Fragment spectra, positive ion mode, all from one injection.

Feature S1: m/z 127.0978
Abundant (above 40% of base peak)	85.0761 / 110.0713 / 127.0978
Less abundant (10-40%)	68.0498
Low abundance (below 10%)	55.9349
Likely formula C5H10N4 ([M+H]+, ion C5H11N4+). Likely class: Organonitrogen compounds. Confidence 0.87. Eluted at 20 s.
Peak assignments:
- 68.0498 = C4H6N+
- 85.0761 = C4H9N2+
- 110.0713 = C5H8N3+
- 127.0978 = C5H11N4+ (precursor)
Candidates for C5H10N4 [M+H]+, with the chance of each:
- 2-(3-cyanopropyl)guanidine, N#CCCCN=C(N)N, p=0.49
- 5,6-dihydro-1H-pyridazine-2-carboximidamide, N=C(N)N1C=CCCN1, p=0.04
- something else, p=0.47

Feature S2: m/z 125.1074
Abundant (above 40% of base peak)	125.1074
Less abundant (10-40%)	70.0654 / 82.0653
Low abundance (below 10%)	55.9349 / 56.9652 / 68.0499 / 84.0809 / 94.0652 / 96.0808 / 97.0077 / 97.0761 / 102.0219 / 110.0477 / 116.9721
The ion is C7H13N2+. Likely class: Azepanes. Confidence 1.00. Eluted at 22 s.
Peak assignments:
- 68.0499 = C4H6N+
- 70.0654 = C4H8N+
- 82.0653 = C5H8N+
- 84.0809 = C5H10N+
- 94.0652 = C6H8N+
- 96.0808 = C6H10N+
- 97.0761 = C5H9N2+
- 125.1074 = C7H13N2+ (precursor)

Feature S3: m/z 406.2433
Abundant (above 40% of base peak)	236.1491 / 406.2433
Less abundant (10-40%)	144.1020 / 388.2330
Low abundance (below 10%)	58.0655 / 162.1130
Likely formula C19H35NO8 ([M+H]+, ion C19H36NO8+). Likely class: Fatty Acyls. Confidence 0.98. Eluted at 172 s.
Peak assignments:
- 58.0655 = C3H8N+
- 144.1020 = C7H14NO2+
- 162.1130 = C7H16NO3+
- 236.1491 = C10H22NO5+
- 388.2330 = C19H34NO7+
- 406.2433 = C19H36NO8+ (precursor)

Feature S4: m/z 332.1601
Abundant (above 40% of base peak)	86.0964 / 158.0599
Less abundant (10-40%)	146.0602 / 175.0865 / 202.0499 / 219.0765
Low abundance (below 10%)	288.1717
The ion is C17H22N3O4+. Confidence 0.94. Eluted at 179 s.
Peak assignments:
- 86.0964 = C5H12N+
- 146.0602 = C9H8NO+
- 158.0599 = C10H8NO+
- 175.0865 = C10H11N2O+
- 202.0499 = C11H8NO3+
- 219.0765 = C11H11N2O3+

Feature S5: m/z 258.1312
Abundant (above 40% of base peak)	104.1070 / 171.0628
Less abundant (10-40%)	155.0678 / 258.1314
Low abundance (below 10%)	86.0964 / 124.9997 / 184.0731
The ion is C10H21NNaO5+. Another ion of the same compound would help confirm this. Confidence 0.92. Eluted at 20 s.
Peak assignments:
- 86.0964 = C5H12N+
- 104.1070 = C5H14NO+
- 155.0678 = C6H12NaO3+
- 171.0628 = C6H12NaO4+
- 258.1314 = C10H21NNaO5+ (precursor)

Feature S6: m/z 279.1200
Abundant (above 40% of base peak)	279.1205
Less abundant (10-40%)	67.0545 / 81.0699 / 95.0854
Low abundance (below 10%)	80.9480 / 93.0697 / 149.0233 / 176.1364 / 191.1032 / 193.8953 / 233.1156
The ion is C13H20NaO5+. Another ion of the same compound would help confirm this. Confidence 0.96. Eluted at 183 s.
Peak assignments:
- 67.0545 = C5H7+
- 81.0699 = C6H9+
- 93.0697 = C7H9+
- 95.0854 = C7H11+
- 149.0233 = C8H5O3+
- 191.1032 = C10H16NaO2+
- 233.1156 = C12H18NaO3+
- 279.1205 = C13H20NaO5+ (precursor)

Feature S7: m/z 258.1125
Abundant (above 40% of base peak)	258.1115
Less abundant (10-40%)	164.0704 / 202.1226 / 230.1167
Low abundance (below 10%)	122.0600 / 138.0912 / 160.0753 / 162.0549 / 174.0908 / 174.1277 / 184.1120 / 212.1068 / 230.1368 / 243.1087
Likely formula C15H15NO3 ([M+H]+, ion C15H16NO3+). Confidence 0.77. Eluted at 229 s.
Peak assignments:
- 122.0600 = C7H8NO+
- 138.0912 = C8H12NO+
- 160.0753 = C10H10NO+
- 162.0549 = C9H8NO2+
- 164.0704 = C9H10NO2+
- 174.0908 = C11H12NO+
- 174.1277 = C12H16N+
- 184.1120 = C13H14N+
- 202.1226 = C13H16NO+
- 212.1068 = C14H14NO+
- 230.1167 = C14H16NO2+
- 258.1115 = C15H16NO3+ (precursor)

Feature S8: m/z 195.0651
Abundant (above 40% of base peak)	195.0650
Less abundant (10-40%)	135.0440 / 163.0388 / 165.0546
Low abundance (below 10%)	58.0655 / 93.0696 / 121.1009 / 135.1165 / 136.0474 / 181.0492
The ion is C10H11O4+. Confidence 1.00. Eluted at 214 s.
Peak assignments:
- 93.0696 = C7H9+
- 135.0440 = C8H7O2+
- 163.0388 = C9H7O3+
- 165.0546 = C9H9O3+
- 181.0492 = C9H9O4+
- 195.0650 = C10H11O4+ (precursor)

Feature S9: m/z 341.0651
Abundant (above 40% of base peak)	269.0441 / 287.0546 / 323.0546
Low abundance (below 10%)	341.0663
The ion is C18H13O7+. Confidence 1.00. Eluted at 206 s.
Peak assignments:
- 269.0441 = C15H9O5+
- 287.0546 = C15H11O6+
- 323.0546 = C18H11O6+
- 341.0663 = C18H13O7+ (precursor)

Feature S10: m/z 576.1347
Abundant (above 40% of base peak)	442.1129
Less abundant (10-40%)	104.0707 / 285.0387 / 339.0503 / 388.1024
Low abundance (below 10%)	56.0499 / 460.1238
Formula only (level 4): ion C26H26NO14+; adduct uncertain. Eluted at 214 s.
Peak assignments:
- 285.0387 = C15H9O6+
- 339.0503 = C18H11O7+
- 388.1024 = C19H18NO8+
- 442.1129 = C22H20NO9+
- 460.1238 = C22H22NO10+

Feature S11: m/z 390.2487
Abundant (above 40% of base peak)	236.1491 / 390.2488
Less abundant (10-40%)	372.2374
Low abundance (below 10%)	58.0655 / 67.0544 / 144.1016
Ion formula probably C19H36NO7+. Another ion of the same compound would help confirm this. Confidence 0.51. Eluted at 174 s.
Peak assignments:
- 58.0655 = C3H8N+
- 67.0544 = C5H7+
- 144.1016 = C7H14NO2+
- 236.1491 = C10H22NO5+
- 372.2374 = C19H34NO6+
- 390.2488 = C19H36NO7+ (precursor)

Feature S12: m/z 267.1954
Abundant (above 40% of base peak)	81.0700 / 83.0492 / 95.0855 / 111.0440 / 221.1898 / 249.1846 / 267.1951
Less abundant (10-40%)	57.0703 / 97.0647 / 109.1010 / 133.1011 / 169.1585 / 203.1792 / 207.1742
Level 3: related to the [M+H-2H2O]+ ion of bempedoic acid, CC(C)(CCCCCC(O)CCCCCC(C)(C)C(=O)O)C(=O)O, with -C3H6 (-42.0470 Da). That gives C16H27O3+. The link is tentative. Eluted at 231 s.
Peak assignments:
- 57.0703 = C4H9+
- 81.0700 = C6H9+
- 83.0492 = C5H7O+
- 95.0855 = C7H11+
- 97.0647 = C6H9O+
- 109.1010 = C8H13+
- 203.1792 = C15H23+
- 207.1742 = C14H23O+
- 221.1898 = C15H25O+
- 249.1846 = C16H25O2+
- 267.1951 = C16H27O3+ (precursor)

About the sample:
Source given for the study: environmental samples
Instrument: Q Exactive
Run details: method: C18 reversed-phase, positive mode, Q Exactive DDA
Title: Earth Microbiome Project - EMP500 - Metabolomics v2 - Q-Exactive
